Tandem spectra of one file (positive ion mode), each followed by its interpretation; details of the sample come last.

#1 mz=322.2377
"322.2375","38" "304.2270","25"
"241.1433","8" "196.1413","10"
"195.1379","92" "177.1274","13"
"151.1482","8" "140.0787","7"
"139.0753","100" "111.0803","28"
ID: Likely formula C19H31NO3 ([M+H]+, ion C19H32NO3+). Observed at 15.9 min.
Peak assignments: m/z 322.2375 precursor | m/z 304.2270 C19H30NO2+ | m/z 195.1379 C12H19O2+ | m/z 177.1274 C12H17O+ | m/z 151.1482 C11H19+ | m/z 139.0753 C8H11O2+ | m/z 111.0803 C7H11O+

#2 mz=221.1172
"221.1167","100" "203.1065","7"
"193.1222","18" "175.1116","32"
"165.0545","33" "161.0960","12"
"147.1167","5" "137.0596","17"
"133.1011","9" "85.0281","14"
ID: Composition C13H17O3+; not identified further. Observed at 16.0 min.
Peak assignments: m/z 221.1167 precursor | m/z 203.1065 C13H15O2+ | m/z 193.1222 C12H17O2+ | m/z 175.1116 C12H15O+ | m/z 165.0545 C9H9O3+ | m/z 161.0960 C11H13O+ | m/z 147.1167 C11H15+ | m/z 137.0596 C8H9O2+ | m/z 133.1011 C10H13+ | m/z 85.0281 C4H5O2+

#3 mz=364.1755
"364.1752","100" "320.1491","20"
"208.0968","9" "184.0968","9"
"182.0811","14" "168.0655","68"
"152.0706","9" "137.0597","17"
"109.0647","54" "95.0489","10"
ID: Likely formula C19H25NO6 ([M+H]+, ion C19H26NO6+). Observed at 16.1 min.
Peak assignments: m/z 364.1752 precursor | m/z 320.1491 C17H22NO5+ | m/z 208.0968 C11H14NO3+ | m/z 184.0968 C9H14NO3+ | m/z 182.0811 C9H12NO3+ | m/z 168.0655 C8H10NO3+ | m/z 152.0706 C8H10NO2+ | m/z 137.0597 C8H9O2+ | m/z 109.0647 C7H9O+ | m/z 95.0489 C6H7O+

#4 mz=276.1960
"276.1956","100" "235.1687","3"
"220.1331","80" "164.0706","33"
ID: Composition C17H26NO2+; not identified further. Observed at 16.1 min.
Peak assignments: m/z 276.1956 precursor | m/z 220.1331 C13H18NO2+ | m/z 164.0706 C9H10NO2+

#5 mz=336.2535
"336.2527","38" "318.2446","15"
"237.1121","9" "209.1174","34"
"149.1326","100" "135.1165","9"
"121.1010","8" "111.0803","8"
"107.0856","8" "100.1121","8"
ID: Composition C20H34NO3+; not identified further. Observed at 16.1 min.
Peak assignments: m/z 336.2527 precursor | m/z 209.1174 C12H17O3+ | m/z 149.1326 C11H17+ | m/z 135.1165 C10H15+ | m/z 121.1010 C9H13+ | m/z 111.0803 C7H11O+ | m/z 107.0856 C8H11+ | m/z 100.1121 C6H14N+

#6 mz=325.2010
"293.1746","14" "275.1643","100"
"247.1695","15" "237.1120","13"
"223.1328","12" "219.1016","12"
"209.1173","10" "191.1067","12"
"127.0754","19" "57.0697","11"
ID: Composition C18H29O5+; not identified further. Observed at 16.2 min.
Peak assignments: m/z 293.1746 C17H25O4+ | m/z 275.1643 C17H23O3+ | m/z 247.1695 C16H23O2+ | m/z 237.1120 C13H17O4+ | m/z 223.1328 C13H19O3+ | m/z 209.1173 C12H17O3+ | m/z 191.1067 C12H15O2+ | m/z 127.0754 C7H11O2+ | m/z 57.0697 C4H9+

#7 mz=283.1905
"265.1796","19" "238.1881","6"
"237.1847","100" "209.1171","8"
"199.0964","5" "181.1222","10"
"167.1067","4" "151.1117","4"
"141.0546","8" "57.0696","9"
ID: Likely formula C16H26O4 ([M+H]+, ion C16H27O4+). Observed at 16.2 min.
Peak assignments: m/z 265.1796 C16H25O3+ | m/z 237.1847 C15H25O2+ | m/z 209.1171 C12H17O3+ | m/z 199.0964 C10H15O4+ | m/z 181.1222 C11H17O2+ | m/z 167.1067 C10H15O2+ | m/z 151.1117 C10H15O+ | m/z 141.0546 C7H9O3+ | m/z 57.0696 C4H9+

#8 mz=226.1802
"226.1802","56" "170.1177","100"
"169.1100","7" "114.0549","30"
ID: Likely formula C13H23NO2 ([M+H]+, ion C13H24NO2+). Observed at 16.2 min.
Peak assignments: m/z 226.1802 precursor | m/z 170.1177 C9H16NO2+ | m/z 114.0549 C5H8NO2+

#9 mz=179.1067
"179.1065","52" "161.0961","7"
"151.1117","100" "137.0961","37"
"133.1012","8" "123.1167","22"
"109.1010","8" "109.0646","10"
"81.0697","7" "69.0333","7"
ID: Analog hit: Geranic acid | CC(C)=CCCC(C)=CC(=O)O | [M+H-H2O]+ | delta +27.9949 | +CO. That gives C11H15O2+. The formula is firmer than the structure. Observed at 16.3 min.
Peak assignments: m/z 179.1065 precursor | m/z 161.0961 C11H13O+ | m/z 151.1117 C10H15O+ | m/z 137.0961 C9H13O+ | m/z 133.1012 C10H13+ | m/z 123.1167 C9H15+ | m/z 109.1010 C8H13+ | m/z 109.0646 C7H9O+ | m/z 81.0697 C6H9+ | m/z 69.0333 C4H5O+

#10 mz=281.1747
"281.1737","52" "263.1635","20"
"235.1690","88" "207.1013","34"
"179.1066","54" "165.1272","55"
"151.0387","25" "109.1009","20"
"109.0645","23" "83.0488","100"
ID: Likely formula C16H24O4 ([M+H]+, ion C16H25O4+). Observed at 16.4 min.
Peak assignments: m/z 281.1737 precursor | m/z 263.1635 C16H23O3+ | m/z 235.1690 C15H23O2+ | m/z 207.1013 C12H15O3+ | m/z 179.1066 C11H15O2+ | m/z 165.1272 C11H17O+ | m/z 151.0387 C8H7O3+ | m/z 109.1009 C8H13+ | m/z 109.0645 C7H9O+ | m/z 83.0488 C5H7O+

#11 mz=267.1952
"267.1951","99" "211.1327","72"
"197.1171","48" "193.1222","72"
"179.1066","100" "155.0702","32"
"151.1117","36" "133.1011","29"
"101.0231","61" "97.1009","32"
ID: Composition C16H27O3+; not identified further. Observed at 16.4 min.
Peak assignments: m/z 267.1951 precursor | m/z 211.1327 C12H19O3+ | m/z 197.1171 C11H17O3+ | m/z 193.1222 C12H17O2+ | m/z 179.1066 C11H15O2+ | m/z 155.0702 C8H11O3+ | m/z 151.1117 C10H15O+ | m/z 133.1011 C10H13+ | m/z 101.0231 C4H5O3+ | m/z 97.1009 C7H13+

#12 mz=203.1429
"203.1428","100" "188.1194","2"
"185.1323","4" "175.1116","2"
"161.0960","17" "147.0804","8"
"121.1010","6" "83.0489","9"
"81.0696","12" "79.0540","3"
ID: Composition C14H19O+; not identified further. Observed at 16.6 min.
Peak assignments: m/z 203.1428 precursor | m/z 188.1194 C13H16O+• | m/z 185.1323 C14H17+ | m/z 175.1116 C12H15O+ | m/z 161.0960 C11H13O+ | m/z 147.0804 C10H11O+ | m/z 121.1010 C9H13+ | m/z 83.0489 C5H7O+ | m/z 81.0696 C6H9+ | m/z 79.0540 C6H7+

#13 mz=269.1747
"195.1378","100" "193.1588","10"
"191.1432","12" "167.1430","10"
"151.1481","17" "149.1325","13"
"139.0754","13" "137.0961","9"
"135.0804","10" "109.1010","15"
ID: Likely formula C15H24O4 ([M+H]+, ion C15H25O4+). Observed at 16.6 min.
Peak assignments: m/z 195.1378 C12H19O2+ | m/z 193.1588 C13H21O+ | m/z 191.1432 C13H19O+ | m/z 167.1430 C11H19O+ | m/z 151.1481 C11H19+ | m/z 149.1325 C11H17+ | m/z 139.0754 C8H11O2+ | m/z 137.0961 C9H13O+ | m/z 135.0804 C9H11O+ | m/z 109.1010 C8H13+

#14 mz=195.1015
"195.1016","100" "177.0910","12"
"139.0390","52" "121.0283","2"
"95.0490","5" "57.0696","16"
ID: Composition C11H15O3+; not identified further. Likely class: Benzene and substituted derivatives. Observed at 16.7 min.
Peak assignments: m/z 195.1016 precursor | m/z 177.0910 C11H13O2+ | m/z 139.0390 C7H7O3+ | m/z 121.0283 C7H5O2+ | m/z 95.0490 C6H7O+ | m/z 57.0696 C4H9+

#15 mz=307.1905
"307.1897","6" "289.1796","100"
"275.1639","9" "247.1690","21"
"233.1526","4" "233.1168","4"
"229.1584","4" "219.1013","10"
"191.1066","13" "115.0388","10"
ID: Likely formula C18H26O4 ([M+H]+, ion C18H27O4+). Observed at 16.7 min.
Peak assignments: m/z 307.1897 precursor | m/z 289.1796 C18H25O3+ | m/z 275.1639 C17H23O3+ | m/z 247.1690 C16H23O2+ | m/z 229.1584 C16H21O+ | m/z 219.1013 C13H15O3+ | m/z 191.1066 C12H15O2+ | m/z 115.0388 C5H7O3+

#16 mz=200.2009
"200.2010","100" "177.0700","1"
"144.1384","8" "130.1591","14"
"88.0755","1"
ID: Likely formula C12H25NO ([M+H]+, ion C12H26NO+). Observed at 16.9 min.
Peak assignments: m/z 200.2010 precursor | m/z 144.1384 C8H18NO+ | m/z 130.1591 C8H20N+ | m/z 88.0755 C4H10NO+
Ranked candidates for C12H25NO [M+H]+: 28% N,N-dibutylbutanamide, CCCCN(CCCC)C(=O)CCC | 14% N,N-dibutyl-2-methylpropanamide, CCCCN(CCCC)C(=O)C(C)C | 58% something else

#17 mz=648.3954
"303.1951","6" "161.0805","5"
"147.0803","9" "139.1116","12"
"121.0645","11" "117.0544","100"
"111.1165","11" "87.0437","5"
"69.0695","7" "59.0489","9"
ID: Likely formula C32H54O12 ([M+NH4]+, ion C32H58NO12+). Observed at 16.9 min.
Peak assignments: m/z 303.1951 C19H27O3+ | m/z 161.0805 C7H13O4+ | m/z 147.0803 C10H11O+ | m/z 139.1116 C9H15O+ | m/z 121.0645 C8H9O+ | m/z 117.0544 C5H9O3+ | m/z 111.1165 C8H15+ | m/z 87.0437 C4H7O2+ | m/z 69.0695 C5H9+ | m/z 59.0489 C3H7O+

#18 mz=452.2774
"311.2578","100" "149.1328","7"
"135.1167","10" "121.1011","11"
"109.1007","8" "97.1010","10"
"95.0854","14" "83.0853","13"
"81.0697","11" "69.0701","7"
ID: LPE 16:1, C21H42NO7P, [M+H]+; lysophosphatidylethanolamine by its class-specific fragments. Observed at 16.9 min.
Peak assignments: m/z 311.2578 C19H35O3+ | m/z 149.1328 C11H17+ | m/z 135.1167 C10H15+ | m/z 121.1011 C9H13+ | m/z 109.1007 C8H13+ | m/z 97.1010 C7H13+ | m/z 95.0854 C7H11+ | m/z 83.0853 C6H11+ | m/z 81.0697 C6H9+ | m/z 69.0701 C5H9+

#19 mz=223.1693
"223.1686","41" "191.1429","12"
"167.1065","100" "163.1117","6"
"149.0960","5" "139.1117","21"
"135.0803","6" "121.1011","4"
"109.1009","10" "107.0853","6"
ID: Composition C14H23O2+; not identified further. Observed at 17.0 min.
Peak assignments: m/z 223.1686 precursor | m/z 191.1429 C13H19O+ | m/z 167.1065 C10H15O2+ | m/z 163.1117 C11H15O+ | m/z 149.0960 C10H13O+ | m/z 139.1117 C9H15O+ | m/z 135.0803 C9H11O+ | m/z 109.1009 C8H13+ | m/z 107.0853 C8H11+

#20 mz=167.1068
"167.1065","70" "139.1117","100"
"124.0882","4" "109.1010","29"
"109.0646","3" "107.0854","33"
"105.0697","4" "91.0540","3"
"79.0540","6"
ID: Composition C10H15O2+; not identified further. Observed at 17.0 min.
Peak assignments: m/z 167.1065 precursor | m/z 139.1117 C9H15O+ | m/z 109.1010 C8H13+ | m/z 107.0854 C8H11+ | m/z 79.0540 C6H7+

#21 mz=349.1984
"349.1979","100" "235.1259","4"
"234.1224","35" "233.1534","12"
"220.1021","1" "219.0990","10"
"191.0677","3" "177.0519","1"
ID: Composition C18H30NaO5+; not identified further. This ion alone may not settle the call. Observed at 17.1 min.
Peak assignments: m/z 349.1979 precursor | m/z 233.1534 C15H21O2+ | m/z 219.0990 C11H16NaO3+ | m/z 191.0677 C9H12NaO3+

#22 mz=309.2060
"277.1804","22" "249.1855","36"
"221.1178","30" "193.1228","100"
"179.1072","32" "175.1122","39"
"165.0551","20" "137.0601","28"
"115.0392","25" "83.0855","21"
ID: Composition C18H29O4+; not identified further. Observed at 17.1 min.
Peak assignments: m/z 277.1804 C17H25O3+ | m/z 249.1855 C16H25O2+ | m/z 221.1178 C13H17O3+ | m/z 193.1228 C12H17O2+ | m/z 179.1072 C11H15O2+ | m/z 175.1122 C12H15O+ | m/z 165.0551 C9H9O3+ | m/z 137.0601 C8H9O2+ | m/z 115.0392 C5H7O3+ | m/z 83.0855 C6H11+

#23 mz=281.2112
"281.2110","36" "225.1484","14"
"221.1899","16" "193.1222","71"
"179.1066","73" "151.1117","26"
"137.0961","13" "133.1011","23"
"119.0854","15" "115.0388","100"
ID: Composition C17H29O3+; not identified further. Observed at 17.1 min.
Peak assignments: m/z 281.2110 precursor | m/z 225.1484 C13H21O3+ | m/z 221.1899 C15H25O+ | m/z 193.1222 C12H17O2+ | m/z 179.1066 C11H15O2+ | m/z 151.1117 C10H15O+ | m/z 137.0961 C9H13O+ | m/z 133.1011 C10H13+ | m/z 119.0854 C9H11+ | m/z 115.0388 C5H7O3+

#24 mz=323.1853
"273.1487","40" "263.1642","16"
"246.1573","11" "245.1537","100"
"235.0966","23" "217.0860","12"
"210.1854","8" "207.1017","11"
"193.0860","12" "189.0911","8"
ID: Likely formula C18H26O5 ([M+H]+, ion C18H27O5+). Observed at 17.1 min.
Peak assignments: m/z 273.1487 C17H21O3+ | m/z 263.1642 C16H23O3+ | m/z 245.1537 C16H21O2+ | m/z 235.0966 C13H15O4+ | m/z 207.1017 C12H15O3+ | m/z 193.0860 C11H13O3+ | m/z 189.0911 C12H13O2+

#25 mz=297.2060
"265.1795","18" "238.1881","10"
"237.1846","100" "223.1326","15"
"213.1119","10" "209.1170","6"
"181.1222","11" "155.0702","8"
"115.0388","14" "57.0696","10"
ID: Likely formula C17H28O4 ([M+H]+, ion C17H29O4+). Observed at 17.2 min.
Peak assignments: m/z 265.1795 C16H25O3+ | m/z 237.1846 C15H25O2+ | m/z 223.1326 C13H19O3+ | m/z 213.1119 C11H17O4+ | m/z 209.1170 C12H17O3+ | m/z 181.1222 C11H17O2+ | m/z 155.0702 C8H11O3+ | m/z 115.0388 C5H7O3+ | m/z 57.0696 C4H9+

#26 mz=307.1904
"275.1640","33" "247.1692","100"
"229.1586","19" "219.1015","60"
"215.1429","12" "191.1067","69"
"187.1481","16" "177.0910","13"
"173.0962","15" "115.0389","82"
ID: Composition C18H27O4+; not identified further. Observed at 17.2 min.
Peak assignments: m/z 275.1640 C17H23O3+ | m/z 247.1692 C16H23O2+ | m/z 229.1586 C16H21O+ | m/z 219.1015 C13H15O3+ | m/z 215.1429 C15H19O+ | m/z 191.1067 C12H15O2+ | m/z 187.1481 C14H19+ | m/z 177.0910 C11H13O2+ | m/z 173.0962 C12H13O+ | m/z 115.0389 C5H7O3+

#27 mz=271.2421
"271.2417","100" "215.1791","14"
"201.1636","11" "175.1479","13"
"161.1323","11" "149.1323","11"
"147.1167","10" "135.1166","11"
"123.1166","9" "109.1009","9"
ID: Composition C20H31+; not identified further. Observed at 17.2 min.
Peak assignments: m/z 271.2417 precursor | m/z 215.1791 C16H23+ | m/z 201.1636 C15H21+ | m/z 175.1479 C13H19+ | m/z 161.1323 C12H17+ | m/z 149.1323 C11H17+ | m/z 147.1167 C11H15+ | m/z 135.1166 C10H15+ | m/z 123.1166 C9H15+ | m/z 109.1009 C8H13+

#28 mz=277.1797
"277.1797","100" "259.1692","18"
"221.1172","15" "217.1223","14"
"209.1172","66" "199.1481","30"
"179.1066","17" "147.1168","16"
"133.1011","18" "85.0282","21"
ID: Composition C17H25O3+; not identified further. Observed at 17.3 min.
Peak assignments: m/z 277.1797 precursor | m/z 259.1692 C17H23O2+ | m/z 221.1172 C13H17O3+ | m/z 217.1223 C14H17O2+ | m/z 209.1172 C12H17O3+ | m/z 199.1481 C15H19+ | m/z 179.1066 C11H15O2+ | m/z 147.1168 C11H15+ | m/z 133.1011 C10H13+ | m/z 85.0282 C4H5O2+

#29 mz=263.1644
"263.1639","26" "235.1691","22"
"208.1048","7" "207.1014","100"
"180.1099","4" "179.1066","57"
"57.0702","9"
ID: Composition C16H23O3+; not identified further. Observed at 17.3 min.
Peak assignments: m/z 263.1639 precursor | m/z 235.1691 C15H23O2+ | m/z 207.1014 C12H15O3+ | m/z 179.1066 C11H15O2+ | m/z 57.0702 C4H9+

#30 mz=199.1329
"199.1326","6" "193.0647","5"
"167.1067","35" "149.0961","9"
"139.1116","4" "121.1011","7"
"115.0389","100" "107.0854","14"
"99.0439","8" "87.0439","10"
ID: Composition C11H19O3+; not identified further. Possibly formed in the source. Observed at 17.4 min.
Peak assignments: m/z 199.1326 precursor | m/z 167.1067 C10H15O2+ | m/z 149.0961 C10H13O+ | m/z 139.1116 C9H15O+ | m/z 121.1011 C9H13+ | m/z 115.0389 C5H7O3+ | m/z 107.0854 C8H11+ | m/z 99.0439 C5H7O2+ | m/z 87.0439 C4H7O2+

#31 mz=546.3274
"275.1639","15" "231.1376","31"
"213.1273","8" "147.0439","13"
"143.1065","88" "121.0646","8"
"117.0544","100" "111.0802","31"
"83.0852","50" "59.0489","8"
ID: Likely formula C27H44O10 ([M+NH4]+, ion C27H48NO10+). Observed at 17.4 min.
Peak assignments: m/z 275.1639 C17H23O3+ | m/z 231.1376 C15H19O2+ | m/z 213.1273 C15H17O+ | m/z 147.0439 C9H7O2+ | m/z 143.1065 C8H15O2+ | m/z 121.0646 C8H9O+ | m/z 117.0544 C5H9O3+ | m/z 111.0802 C7H11O+ | m/z 83.0852 C6H11+ | m/z 59.0489 C3H7O+

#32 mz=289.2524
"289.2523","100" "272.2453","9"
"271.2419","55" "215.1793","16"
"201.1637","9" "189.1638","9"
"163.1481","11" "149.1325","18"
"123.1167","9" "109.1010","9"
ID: Composition C20H33O+; not identified further. Likely class: Prenol lipids. Observed at 17.6 min.
Peak assignments: m/z 289.2523 precursor | m/z 271.2419 C20H31+ | m/z 215.1793 C16H23+ | m/z 201.1637 C15H21+ | m/z 189.1638 C14H21+ | m/z 163.1481 C12H19+ | m/z 149.1325 C11H17+ | m/z 123.1167 C9H15+ | m/z 109.1010 C8H13+

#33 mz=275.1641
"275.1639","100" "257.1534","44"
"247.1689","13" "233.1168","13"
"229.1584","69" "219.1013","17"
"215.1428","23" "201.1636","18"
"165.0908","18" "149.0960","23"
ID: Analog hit: Terrecyclic Acid | C=C1C(=O)CC2C3CCC(C(=O)O)C12CC3(C)C | [M+H]+ | delta +26.0157 | +C2H2. Formula C17H22O3, [M+H]+. Treat the relationship as a lead only. Observed at 17.6 min.
Peak assignments: m/z 275.1639 precursor | m/z 257.1534 C17H21O2+ | m/z 247.1689 C16H23O2+ | m/z 229.1584 C16H21O+ | m/z 219.1013 C13H15O3+ | m/z 215.1428 C15H19O+ | m/z 201.1636 C15H21+ | m/z 165.0908 C10H13O2+ | m/z 149.0960 C10H13O+

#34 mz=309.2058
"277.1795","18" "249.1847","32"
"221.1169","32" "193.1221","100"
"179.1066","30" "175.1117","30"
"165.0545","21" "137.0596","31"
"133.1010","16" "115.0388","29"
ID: Composition C18H29O4+; not identified further. Observed at 17.6 min.
Peak assignments: m/z 277.1795 C17H25O3+ | m/z 249.1847 C16H25O2+ | m/z 221.1169 C13H17O3+ | m/z 193.1221 C12H17O2+ | m/z 179.1066 C11H15O2+ | m/z 175.1117 C12H15O+ | m/z 165.0545 C9H9O3+ | m/z 137.0596 C8H9O2+ | m/z 133.1010 C10H13+ | m/z 115.0388 C5H7O3+

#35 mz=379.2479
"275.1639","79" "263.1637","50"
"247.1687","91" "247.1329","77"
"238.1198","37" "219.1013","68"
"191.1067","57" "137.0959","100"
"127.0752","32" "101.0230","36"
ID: Composition C22H35O5+; not identified further. Observed at 17.7 min.
Peak assignments: m/z 275.1639 C17H23O3+ | m/z 263.1637 C16H23O3+ | m/z 247.1687 C16H23O2+ | m/z 247.1329 C15H19O3+ | m/z 238.1198 C13H18O4+• | m/z 219.1013 C13H15O3+ | m/z 191.1067 C12H15O2+ | m/z 137.0959 C9H13O+ | m/z 127.0752 C7H11O2+ | m/z 101.0230 C4H5O3+

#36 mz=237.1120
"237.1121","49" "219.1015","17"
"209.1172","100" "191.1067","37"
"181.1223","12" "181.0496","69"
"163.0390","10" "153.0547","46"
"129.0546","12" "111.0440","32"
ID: Composition C13H17O4+; not identified further. Observed at 17.8 min.
Peak assignments: m/z 237.1121 precursor | m/z 219.1015 C13H15O3+ | m/z 209.1172 C12H17O3+ | m/z 191.1067 C12H15O2+ | m/z 181.1223 C11H17O2+ | m/z 181.0496 C9H9O4+ | m/z 163.0390 C9H7O3+ | m/z 153.0547 C8H9O3+ | m/z 129.0546 C6H9O3+ | m/z 111.0440 C6H7O2+

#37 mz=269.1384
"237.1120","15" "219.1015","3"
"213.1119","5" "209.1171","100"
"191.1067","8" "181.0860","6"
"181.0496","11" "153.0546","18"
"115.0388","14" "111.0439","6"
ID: Composition C14H21O5+; not identified further. Observed at 17.8 min.
Peak assignments: m/z 237.1120 C13H17O4+ | m/z 213.1119 C11H17O4+ | m/z 209.1171 C12H17O3+ | m/z 191.1067 C12H15O2+ | m/z 181.0860 C10H13O3+ | m/z 181.0496 C9H9O4+ | m/z 153.0546 C8H9O3+ | m/z 115.0388 C5H7O3+ | m/z 111.0439 C6H7O2+

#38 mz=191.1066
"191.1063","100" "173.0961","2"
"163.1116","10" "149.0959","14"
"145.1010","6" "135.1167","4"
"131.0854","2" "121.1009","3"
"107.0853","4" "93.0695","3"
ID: Composition C12H15O2+; not identified further. Observed at 17.8 min.
Peak assignments: m/z 191.1063 precursor | m/z 173.0961 C12H13O+ | m/z 163.1116 C11H15O+ | m/z 149.0959 C10H13O+ | m/z 145.1010 C11H13+ | m/z 135.1167 C10H15+ | m/z 131.0854 C10H11+ | m/z 121.1009 C9H13+ | m/z 107.0853 C8H11+ | m/z 93.0695 C7H9+

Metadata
Organism: Ostreopsis
MS platform: LTQ Orbitrap Elite
This injection: extract: PPL solid phase extraction at pH 2; material: culture supernatant
Title: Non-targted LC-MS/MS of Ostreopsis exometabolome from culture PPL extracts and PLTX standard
Keywords: Ostreopsis, DOM, exometabolome
